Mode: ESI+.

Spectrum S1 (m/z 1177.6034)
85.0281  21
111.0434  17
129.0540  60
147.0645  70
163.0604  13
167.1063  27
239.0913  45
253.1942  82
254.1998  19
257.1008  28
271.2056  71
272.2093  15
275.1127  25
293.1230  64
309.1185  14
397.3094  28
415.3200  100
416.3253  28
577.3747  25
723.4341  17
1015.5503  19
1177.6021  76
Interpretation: The ion is C57H93O25+. (p = 0.99). RT = 4.7 min.
Candidates, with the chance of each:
  CC1=C(CCC(C)COC2OC(CO)C(O)C(O)C2O)OC2CC3C4CC=C5CC(OC6OC(CO)C(OC7OC(C)C(OC8OC(C)C(O)C(O)C8O)C(O)C7O)C(O)C6OC6OC(C)C(O)C(O)C6O)CCC5(C)C4CCC3(C)C12 as [M+H]+: 30%
  CC1CCC2(OC1)OC1CC3C4CC=C5CC(OC6OC(CO)C(OC7OC(C)C(OC8OC(C)C(O)C(O)C8OC8OC(CO)C(O)C(O)C8O)C(O)C7O)C(O)C6OC6OC(C)C(O)C(O)C6O)CCC5(C)C4CCC3(C)C1C2C as [M+H]+: 16%
  Dichotomin, CC(CCC1(O)OC2CC3C4CC=C5CC(OC6OC(CO)C(OC7OC(C)C(OC8OC(C)C(O)C(O)C8O)C(O)C7O)C(O)C6OC6OC(C)C(O)C(O)C6O)CCC5(C)C4CCC3(C)C2C1C)COC1OC(CO)C(O)C(O)C1O as [M+H-H2O]+: 5%
  other: 49%
Assigned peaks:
  1177.6021: C57H93O25+ (precursor)
  415.3200: C27H43O3+
  397.3094: C27H41O2+
  309.1185: C12H21O9+
  293.1230: C12H21O8+
  275.1127: C12H19O7+
  271.2056: C19H27O+
  257.1008: C12H17O6+
  253.1942: C19H25+
  239.0913: C12H15O5+
  167.1063: C10H15O2+
  163.0604: C6H11O5+
  147.0645: C6H11O4+
  129.0540: C6H9O3+
  111.0434: C6H7O2+
  85.0281: C4H5O2+

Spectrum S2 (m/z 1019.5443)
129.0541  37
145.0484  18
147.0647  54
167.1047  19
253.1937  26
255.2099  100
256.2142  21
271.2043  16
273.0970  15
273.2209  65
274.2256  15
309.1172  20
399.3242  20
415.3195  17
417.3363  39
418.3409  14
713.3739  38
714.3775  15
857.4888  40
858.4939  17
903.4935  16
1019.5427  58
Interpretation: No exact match. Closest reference: Protodioscin, CC(CCC1(O)OC2CC3C4CC=C5CC(OC6OC(CO)C(OC7OC(C)C(O)C(O)C7O)C(O)C6OC6OC(C)C(O)C(O)C6O)CCC5(C)C4CCC3(C)C2C1C)COC1OC(CO)C(O)C(O)C1O ([M+H]+ 1049.5527), shifted by -30.0106 (-CH2O). So [M+H]+ of C50H82O21. The formula is firmer than the structure. RT = 4.7 min.
Assigned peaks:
  1019.5427: C50H83O21+ (precursor)
  857.4888: C44H73O16+ (C6H10O5 lost)
  417.3363: C27H45O3+
  309.1172: C12H21O9+
  273.2209: C19H29O+
  273.0970: C12H17O7+
  271.2043: C19H27O+
  255.2099: C19H27+
  253.1937: C19H25+
  167.1047: C10H15O2+
  147.0647: C6H11O4+
  145.0484: C6H9O4+
  129.0541: C6H9O3+

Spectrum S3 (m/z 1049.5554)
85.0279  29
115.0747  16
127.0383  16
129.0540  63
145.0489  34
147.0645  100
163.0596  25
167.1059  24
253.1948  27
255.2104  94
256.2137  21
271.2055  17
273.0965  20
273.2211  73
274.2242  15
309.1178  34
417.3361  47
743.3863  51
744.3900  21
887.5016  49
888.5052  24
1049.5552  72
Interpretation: The ion is C51H85O22+. Class: Steroids and steroid derivatives. (p = 1.00). RT = 4.7 min.
Assigned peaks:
  1049.5552: C51H85O22+ (precursor)
  417.3361: C27H45O3+
  309.1178: C12H21O9+
  273.2211: C19H29O+
  273.0965: C12H17O7+
  271.2055: C19H27O+
  255.2104: C19H27+
  253.1948: C19H25+
  167.1059: C10H15O2+
  163.0596: C6H11O5+
  147.0645: C6H11O4+
  145.0489: C6H9O4+
  129.0540: C6H9O3+
  127.0383: C6H7O3+
  115.0747: C6H11O2+
  85.0279: C4H5O2+

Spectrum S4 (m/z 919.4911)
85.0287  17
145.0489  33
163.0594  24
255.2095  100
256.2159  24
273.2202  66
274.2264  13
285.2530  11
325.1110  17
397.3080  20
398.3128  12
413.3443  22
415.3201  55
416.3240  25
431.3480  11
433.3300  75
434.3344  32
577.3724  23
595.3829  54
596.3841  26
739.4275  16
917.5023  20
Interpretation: Likely formula C45H74O19 ([M+H]+, ion C45H75O19+). (p = 0.91). RT = 5.2 min.
Assigned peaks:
  595.3829: C33H55O9+
  577.3724: C33H53O8+
  433.3300: C27H45O4+
  431.3480: C28H47O3+
  415.3201: C27H43O3+
  397.3080: C27H41O2+
  325.1110: C12H21O10+
  273.2202: C19H29O+
  255.2095: C19H27+
  163.0594: C6H11O5+
  145.0489: C6H9O4+
  85.0287: C4H5O2+

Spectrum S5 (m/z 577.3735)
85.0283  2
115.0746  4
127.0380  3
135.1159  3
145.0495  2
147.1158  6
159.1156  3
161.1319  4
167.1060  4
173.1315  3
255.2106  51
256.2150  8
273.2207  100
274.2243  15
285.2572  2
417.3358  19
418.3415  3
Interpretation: The ion is C33H53O8+. (p = 0.95). RT = 4.4 min.
Assigned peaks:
  417.3358: C27H45O3+ (C6H8O5 lost)
  273.2207: C19H29O+
  255.2106: C19H27+
  161.1319: C12H17+
  147.1158: C11H15+
  115.0746: C6H11O2+

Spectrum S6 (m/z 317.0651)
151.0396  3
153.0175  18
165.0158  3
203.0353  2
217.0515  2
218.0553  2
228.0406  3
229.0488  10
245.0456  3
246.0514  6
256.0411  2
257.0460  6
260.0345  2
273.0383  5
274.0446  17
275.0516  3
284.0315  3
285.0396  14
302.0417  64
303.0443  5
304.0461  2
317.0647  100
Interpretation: The ion is C16H13O7+. (p = 1.00). RT = 4.0 min.
Assigned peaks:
  317.0647: C16H13O7+ (precursor)
  285.0396: C15H9O6+ (CH4O lost)
  275.0516: C14H11O6+ (C2H2O lost)
  273.0383: C14H9O6+ (C2H4O lost)
  257.0460: C14H9O5+ (C2H4O2 lost)
  245.0456: C13H9O5+ (C3H4O2 lost)
  229.0488: C13H9O4+ (C3H4O3 lost)
  153.0175: C7H5O4+ (C9H8O3 lost)
  151.0396: C8H7O3+ (C8H6O4 lost)

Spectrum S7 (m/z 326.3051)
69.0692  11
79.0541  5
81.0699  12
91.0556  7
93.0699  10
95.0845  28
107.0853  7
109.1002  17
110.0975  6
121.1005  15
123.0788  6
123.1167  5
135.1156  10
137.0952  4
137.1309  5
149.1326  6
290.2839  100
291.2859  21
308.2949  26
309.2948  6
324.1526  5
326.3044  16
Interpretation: Likely formula C20H39NO2 ([M+H]+, ion C20H40NO2+). (p = 0.82). RT = 6.5 min.
Candidates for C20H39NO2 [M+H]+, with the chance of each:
  4-(2-aminoethyl)-7-ethylhexadec-9-enoic acid, CCCCCCC=CCC(CC)CCC(CCN)CCC(=O)O: 9%
  20-aminoicos-9-enoic acid, NCCCCCCCCCCC=CCCCCCCCC(=O)O: 4%
  spectaline, CC(=O)CCCCCCCCCCCCC1CCC(O)C(C)N1: 4%
  other: 83%
Assigned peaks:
  326.3044: C20H40NO2+ (precursor)
  308.2949: C20H38NO+ (H2O lost)
  290.2839: C20H36N+ (2 H2O lost)
  149.1326: C11H17+ (C9H23NO2 lost)
  137.1309: C10H17+ (C10H23NO2 lost)
  137.0952: C9H13O+ (C11H27NO lost)
  135.1156: C10H15+ (C10H25NO2 lost)
  123.1167: C9H15+
  123.0788: C8H11O+
  121.1005: C9H13+
  110.0975: C7H12N+
  109.1002: C8H13+
  107.0853: C8H11+
  95.0845: C7H11+
  93.0699: C7H9+
  81.0699: C6H9+
  79.0541: C6H7+
  69.0692: C5H9+

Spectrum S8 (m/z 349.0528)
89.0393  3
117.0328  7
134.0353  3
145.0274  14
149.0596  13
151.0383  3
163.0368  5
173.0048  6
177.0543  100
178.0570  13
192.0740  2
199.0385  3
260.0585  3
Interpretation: The ion is C14H14NaO9+. (p = 0.97). RT = 3.5 min.
Assigned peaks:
  177.0543: C10H9O3+ (C4H5NaO6 lost)
  173.0048: C4H6NaO6+ (C10H8O3 lost)
  149.0596: C9H9O2+ (C5H5NaO7 lost)
  145.0274: C9H5O2+
  117.0328: C8H5O+

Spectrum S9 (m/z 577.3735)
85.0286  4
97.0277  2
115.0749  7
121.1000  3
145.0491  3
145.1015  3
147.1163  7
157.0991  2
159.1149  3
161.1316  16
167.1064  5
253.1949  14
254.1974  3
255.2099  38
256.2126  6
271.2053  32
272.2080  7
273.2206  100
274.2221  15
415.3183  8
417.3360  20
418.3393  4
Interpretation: The ion is C33H53O8+. (p = 0.95). RT = 4.9 min.
Assigned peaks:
  417.3360: C27H45O3+ (C6H8O5 lost)
  415.3183: C27H43O3+ (C6H10O5 lost)
  273.2206: C19H29O+
  271.2053: C19H27O+
  255.2099: C19H27+
  253.1949: C19H25+
  167.1064: C10H15O2+
  161.1316: C12H17+
  147.1163: C11H15+
  115.0749: C6H11O2+
  85.0286: C4H5O2+

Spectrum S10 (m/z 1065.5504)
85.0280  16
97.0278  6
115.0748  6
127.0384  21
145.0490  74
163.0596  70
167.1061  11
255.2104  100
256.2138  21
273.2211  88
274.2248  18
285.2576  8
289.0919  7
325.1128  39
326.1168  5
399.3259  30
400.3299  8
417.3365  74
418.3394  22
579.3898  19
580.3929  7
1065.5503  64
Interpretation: The ion is C51H85O23+. (p = 1.00). RT = 4.4 min.
Assigned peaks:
  1065.5503: C51H85O23+ (precursor)
  417.3365: C27H45O3+
  399.3259: C27H43O2+
  325.1128: C12H21O10+
  289.0919: C12H17O8+
  285.2576: C21H33+
  273.2211: C19H29O+
  255.2104: C19H27+
  167.1061: C10H15O2+
  163.0596: C6H11O5+
  145.0490: C6H9O4+
  127.0384: C6H7O3+
  115.0748: C6H11O2+
  97.0278: C5H5O2+
  85.0280: C4H5O2+

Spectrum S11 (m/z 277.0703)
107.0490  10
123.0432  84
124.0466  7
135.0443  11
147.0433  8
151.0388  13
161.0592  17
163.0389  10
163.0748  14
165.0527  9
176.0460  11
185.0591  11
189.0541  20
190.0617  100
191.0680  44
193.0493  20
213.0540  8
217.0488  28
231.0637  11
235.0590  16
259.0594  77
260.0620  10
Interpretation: The ion is C14H13O6+. (p = 1.00). RT = 3.6 min.
Assigned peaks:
  259.0594: C14H11O5+ (H2O lost)
  235.0590: C12H11O5+ (C2H2O lost)
  231.0637: C13H11O4+ (CH2O2 lost)
  217.0488: C12H9O4+ (C2H4O2 lost)
  213.0540: C13H9O3+ (CH2O2 + H2O lost)
  193.0493: C10H9O4+ (C4H4O2 lost)
  191.0680: C11H11O3+ (C3H2O3 lost)
  189.0541: C11H9O3+ (C3H4O3 lost)
  185.0591: C12H9O2+ (C2H4O4 lost)
  165.0527: C9H9O3+ (C5H4O3 lost)
  163.0748: C10H11O2+ (C4H2O4 lost)
  163.0389: C9H7O3+ (C5H6O3 lost)
  161.0592: C10H9O2+ (C4H4O4 lost)
  151.0388: C8H7O3+ (C6H6O3 lost)
  147.0433: C9H7O2+ (C5H6O4 lost)
  135.0443: C8H7O2+ (C6H6O4 lost)
  123.0432: C7H7O2+ (C7H6O4 lost)
  107.0490: C7H7O+ (C7H6O5 lost)

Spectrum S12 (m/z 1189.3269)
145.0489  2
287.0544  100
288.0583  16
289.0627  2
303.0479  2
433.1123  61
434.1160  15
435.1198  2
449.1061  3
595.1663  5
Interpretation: The ion is C54H61O30+. (p = 0.99). RT = 3.8 min.
Candidates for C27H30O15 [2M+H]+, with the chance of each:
  Kaempferol-3-O-glucoside-7-O-rhamnoside, CC1OC(Oc2cc(O)c3c(=O)c(OC4OC(CO)C(O)C(O)C4O)c(-c4ccc(O)cc4)oc3c2)C(O)C(O)C1O: 30%
  other: 70%
Assigned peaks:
  433.1123: C21H21O10+
  287.0544: C15H11O6+

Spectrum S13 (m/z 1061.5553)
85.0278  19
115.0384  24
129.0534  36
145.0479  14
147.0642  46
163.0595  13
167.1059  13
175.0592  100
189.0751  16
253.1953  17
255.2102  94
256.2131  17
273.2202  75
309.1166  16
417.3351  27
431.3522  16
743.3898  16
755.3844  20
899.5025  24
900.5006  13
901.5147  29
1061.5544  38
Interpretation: The ion is C52H85O22+. (p = 0.99). RT = 4.9 min.
Assigned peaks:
  1061.5544: C52H85O22+ (precursor)
  743.3898: C30H63O20+
  431.3522: C28H47O3+
  417.3351: C27H45O3+
  309.1166: C12H21O9+
  273.2202: C19H29O+
  255.2102: C19H27+
  253.1953: C19H25+
  189.0751: C8H13O5+
  175.0592: C7H11O5+
  167.1059: C10H15O2+
  163.0595: C6H11O5+
  147.0642: C6H11O4+
  145.0479: C6H9O4+
  129.0534: C6H9O3+
  115.0384: C5H7O3+
  85.0278: C4H5O2+

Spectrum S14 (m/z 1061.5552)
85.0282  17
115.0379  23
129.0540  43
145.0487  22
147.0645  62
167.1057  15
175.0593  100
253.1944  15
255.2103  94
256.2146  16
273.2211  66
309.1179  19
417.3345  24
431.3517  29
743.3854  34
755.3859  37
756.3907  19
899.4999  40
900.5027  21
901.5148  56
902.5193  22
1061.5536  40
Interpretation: The ion is C52H85O22+. Class: Steroids and steroid derivatives. (p = 0.99). RT = 4.9 min.
Assigned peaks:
  1061.5536: C52H85O22+ (precursor)
  431.3517: C28H47O3+
  417.3345: C27H45O3+
  309.1179: C12H21O9+
  273.2211: C19H29O+
  255.2103: C19H27+
  253.1944: C19H25+
  175.0593: C7H11O5+
  167.1057: C10H15O2+
  147.0645: C6H11O4+
  145.0487: C6H9O4+
  129.0540: C6H9O3+
  115.0379: C5H7O3+
  85.0282: C4H5O2+

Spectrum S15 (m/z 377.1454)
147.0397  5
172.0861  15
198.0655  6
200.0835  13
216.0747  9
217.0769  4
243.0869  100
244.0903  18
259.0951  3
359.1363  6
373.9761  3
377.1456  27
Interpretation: Formula C17H20N4O6, ion [M+H]+. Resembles Riboflavin (Cc1cc2nc3c(O)nc(=O)nc-3n(CC(O)C(O)C(O)CO)c2cc1C) but not peak for peak; possibly an isomer. RT = 3.3 min.
Assigned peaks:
  377.1456: C17H21N4O6+ (precursor)
  359.1363: C17H19N4O5+ (H2O lost)
  198.0655: C11H8N3O+ (C6H13NO5 lost)
  172.0861: C10H10N3+

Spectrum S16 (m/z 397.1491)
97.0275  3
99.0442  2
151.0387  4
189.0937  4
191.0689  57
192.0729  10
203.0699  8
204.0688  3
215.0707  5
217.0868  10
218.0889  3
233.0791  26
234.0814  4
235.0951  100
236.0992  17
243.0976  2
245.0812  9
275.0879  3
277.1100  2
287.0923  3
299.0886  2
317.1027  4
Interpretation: Likely formula C19H24O9 ([M+H]+, ion C19H25O9+). (p = 0.96). RT = 3.7 min.
Assigned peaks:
  245.0812: C14H13O4+ (C5H12O5 lost)
  235.0951: C13H15O4+ (C6H10O5 lost)
  233.0791: C13H13O4+ (C6H12O5 lost)
  217.0868: C13H13O3+ (C6H12O6 lost)
  215.0707: C13H11O3+ (C6H14O6 lost)
  203.0699: C12H11O3+ (C7H14O6 lost)
  191.0689: C11H11O3+
  151.0387: C8H7O3+

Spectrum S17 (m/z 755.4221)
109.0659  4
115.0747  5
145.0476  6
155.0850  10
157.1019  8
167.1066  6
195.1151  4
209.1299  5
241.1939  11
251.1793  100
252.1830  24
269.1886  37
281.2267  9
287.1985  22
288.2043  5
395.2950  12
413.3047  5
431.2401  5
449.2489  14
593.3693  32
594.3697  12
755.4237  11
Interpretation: The ion is C39H63O14+. (p = 0.99). RT = 4.3 min.
Assigned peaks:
  755.4237: C39H63O14+ (precursor)
  593.3693: C33H53O9+ (C6H10O5 lost)
  449.2489: C25H37O7+
  431.2401: C25H35O6+
  413.3047: C27H41O3+
  287.1985: C19H27O2+
  281.2267: C21H29+
  269.1886: C19H25O+
  251.1793: C19H23+
  241.1939: C18H25+
  209.1299: C16H17+
  195.1151: C15H15+
  167.1066: C10H15O2+
  157.1019: C12H13+
  155.0850: C12H11+
  145.0476: C6H9O4+
  115.0747: C6H11O2+
  109.0659: C7H9O+

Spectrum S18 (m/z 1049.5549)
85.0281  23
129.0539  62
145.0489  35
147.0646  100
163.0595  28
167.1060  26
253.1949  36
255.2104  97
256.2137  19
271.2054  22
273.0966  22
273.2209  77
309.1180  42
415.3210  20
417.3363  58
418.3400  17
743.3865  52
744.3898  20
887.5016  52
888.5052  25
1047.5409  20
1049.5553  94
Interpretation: The ion is C51H85O22+. Class: Steroids and steroid derivatives. (p = 1.00). RT = 4.6 min.
Assigned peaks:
  1049.5553: C51H85O22+ (precursor)
  417.3363: C27H45O3+
  415.3210: C27H43O3+
  309.1180: C12H21O9+
  273.2209: C19H29O+
  273.0966: C12H17O7+
  271.2054: C19H27O+
  255.2104: C19H27+
  253.1949: C19H25+
  167.1060: C10H15O2+
  163.0595: C6H11O5+
  147.0646: C6H11O4+
  145.0489: C6H9O4+
  129.0539: C6H9O3+
  85.0281: C4H5O2+

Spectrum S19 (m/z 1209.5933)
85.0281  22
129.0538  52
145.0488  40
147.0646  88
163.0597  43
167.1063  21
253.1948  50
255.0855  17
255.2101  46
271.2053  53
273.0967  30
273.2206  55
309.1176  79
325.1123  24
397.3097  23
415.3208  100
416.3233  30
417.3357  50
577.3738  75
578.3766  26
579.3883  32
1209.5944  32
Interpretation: The ion is C57H93O27+. (p = 0.97). RT = 4.6 min.
Candidates, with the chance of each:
  CC1CCC2(OC1)OC1CC3C4CC=C5CC(OC6OC(CO)C(OC7OC(CO)C(O)C(OC8OC(COC9OC(CO)C(O)C(O)C9O)C(O)C(O)C8O)C7O)C(O)C6OC6OC(C)C(O)C(O)C6O)CCC5(C)C4CCC3(C)C1C2C as [M+H]+: 8%
  CC1=C(CCC(C)COC2OC(CO)C(O)C(O)C2O)OC2CC3C4CC=C5CC(OC6OC(CO)C(OC7OC(CO)C(O)C(OC8OC(CO)C(O)C(O)C8O)C7O)C(O)C6OC6OC(C)C(O)C(O)C6O)CCC5(C)C4CCC3(C)C12 as [M+H]+: 7%
  Trigoneoside XIIIa, CC(CCC1(O)OC2CC3C4CC=C5CC(OC6OC(CO)C(OC7OC(CO)C(O)C(OC8OC(CO)C(O)C(O)C8O)C7O)C(O)C6OC6OC(C)C(O)C(O)C6O)CCC5(C)C4CCC3(C)C2C1C)COC1OC(CO)C(O)C(O)C1O as [M+H-H2O]+: 5%
  other: 80%
Assigned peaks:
  1209.5944: C57H93O27+ (precursor)
  417.3357: C27H45O3+
  415.3208: C27H43O3+
  397.3097: C27H41O2+
  325.1123: C12H21O10+
  309.1176: C12H21O9+
  273.2206: C19H29O+
  273.0967: C12H17O7+
  271.2053: C19H27O+
  255.2101: C19H27+
  255.0855: C12H15O6+
  253.1948: C19H25+
  167.1063: C10H15O2+
  163.0597: C6H11O5+
  147.0646: C6H11O4+
  145.0488: C6H9O4+
  129.0538: C6H9O3+
  85.0281: C4H5O2+

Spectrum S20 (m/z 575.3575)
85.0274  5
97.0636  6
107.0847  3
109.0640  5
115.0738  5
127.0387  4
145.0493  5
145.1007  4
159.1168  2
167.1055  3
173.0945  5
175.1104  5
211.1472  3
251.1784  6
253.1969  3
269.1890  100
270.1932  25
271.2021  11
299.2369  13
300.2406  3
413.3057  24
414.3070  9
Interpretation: The ion is C33H51O8+. Class: Steroids and steroid derivatives. (p = 1.00). RT = 5.5 min.
Candidates, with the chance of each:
  CC1=C(CCC(C)COC2OC(CO)C(O)C(O)C2O)OC2CC3C4CCC5=CC(=O)CCC5(C)C4CCC3(C)C12 as [M+H]+: 8%
  CC(CCC1(O)OC2CC3C4CCC5=CC(=O)CCC5(C)C4CCC3(C)C2C1C)COC1OC(CO)C(O)C(O)C1O as [M+H-H2O]+: 4%
  other: 88%
Assigned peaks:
  413.3057: C27H41O3+ (C6H10O5 lost)
  299.2369: C21H31O+
  271.2021: C19H27O+
  269.1890: C19H25O+
  251.1784: C19H23+
  175.1104: C12H15O+
  173.0945: C12H13O+
  145.0493: C6H9O4+
  127.0387: C6H7O3+
  115.0738: C6H11O2+
  109.0640: C7H9O+
  97.0636: C6H9O+
  85.0274: C4H5O2+

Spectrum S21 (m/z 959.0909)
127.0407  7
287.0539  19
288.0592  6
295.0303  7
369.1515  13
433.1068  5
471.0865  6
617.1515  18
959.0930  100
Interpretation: No annotation. RT = 3.7 min

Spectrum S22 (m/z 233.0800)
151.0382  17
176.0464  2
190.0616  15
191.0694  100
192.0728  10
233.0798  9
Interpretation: The ion is C13H13O4+. (p = 1.00). RT = 4.0 min.
Assigned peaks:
  233.0798: C13H13O4+ (precursor)
  191.0694: C11H11O3+ (C2H2O lost)
  151.0382: C8H7O3+ (C5H6O lost)

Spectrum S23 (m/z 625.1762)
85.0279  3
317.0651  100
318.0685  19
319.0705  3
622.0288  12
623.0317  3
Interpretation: Neutral formula C28H32O16 ([M+H]+); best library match isorhamnetin-3-O-rutinoside, SMILES COc1cc(-c2oc3cc(O)cc(O)c3c(=O)c2OC2OC(COC3OC(C)C(O)C(O)C3O)C(O)C(O)C2O)ccc1O. Alternative with the same formula: Isorhamnetin 3-O-neohesperidoside (COc1cc(-c2oc3cc(O)cc(O)c3c(=O)c2OC2OC(CO)C(O)C(O)C2OC2OC(C)C(O)C(O)C2O)ccc1O). RT = 4.0 min.
Assigned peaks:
  317.0651: C16H13O7+
  85.0279: C4H5O2+

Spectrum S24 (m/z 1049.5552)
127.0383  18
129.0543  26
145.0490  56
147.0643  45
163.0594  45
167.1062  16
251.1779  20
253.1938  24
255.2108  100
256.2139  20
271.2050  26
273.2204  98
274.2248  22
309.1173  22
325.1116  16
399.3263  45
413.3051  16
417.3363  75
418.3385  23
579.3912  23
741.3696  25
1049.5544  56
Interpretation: The ion is C51H85O22+. Class: Steroids and steroid derivatives. (p = 1.00). RT = 4.6 min.
Assigned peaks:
  1049.5544: C51H85O22+ (precursor)
  579.3912: C33H55O8+
  417.3363: C27H45O3+
  413.3051: C27H41O3+
  399.3263: C27H43O2+
  325.1116: C12H21O10+
  309.1173: C12H21O9+
  273.2204: C19H29O+
  271.2050: C19H27O+
  255.2108: C19H27+
  253.1938: C19H25+
  251.1779: C19H23+
  167.1062: C10H15O2+
  163.0594: C6H11O5+
  147.0643: C6H11O4+
  145.0490: C6H9O4+
  129.0543: C6H9O3+
  127.0383: C6H7O3+

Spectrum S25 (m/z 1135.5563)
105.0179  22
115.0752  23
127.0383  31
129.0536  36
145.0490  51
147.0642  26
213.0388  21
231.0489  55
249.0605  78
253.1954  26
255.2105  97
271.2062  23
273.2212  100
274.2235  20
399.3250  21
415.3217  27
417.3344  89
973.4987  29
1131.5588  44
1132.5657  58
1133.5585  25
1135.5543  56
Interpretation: The ion is C54H87O25+. (p = 0.98). RT = 4.8 min.
Assigned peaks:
  1135.5543: C54H87O25+ (precursor)
  973.4987: C48H77O20+ (C6H10O5 lost)
  417.3344: C27H45O3+
  415.3217: C27H43O3+
  399.3250: C27H43O2+
  273.2212: C19H29O+
  271.2062: C19H27O+
  255.2105: C19H27+
  253.1954: C19H25+
  249.0605: C9H13O8+
  231.0489: C9H11O7+
  213.0388: C9H9O6+
  147.0642: C6H11O4+
  145.0490: C6H9O4+
  129.0536: C6H9O3+
  127.0383: C6H7O3+
  115.0752: C6H11O2+
  105.0179: C3H5O4+

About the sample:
Source given for the study: food metagenome
Acquired on: maXis
Study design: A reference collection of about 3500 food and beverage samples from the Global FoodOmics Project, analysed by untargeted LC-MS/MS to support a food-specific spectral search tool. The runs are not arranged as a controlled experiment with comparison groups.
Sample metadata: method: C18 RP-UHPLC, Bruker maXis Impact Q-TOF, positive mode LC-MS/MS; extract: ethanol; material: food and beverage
Project: Global Foodomics dataset 3500
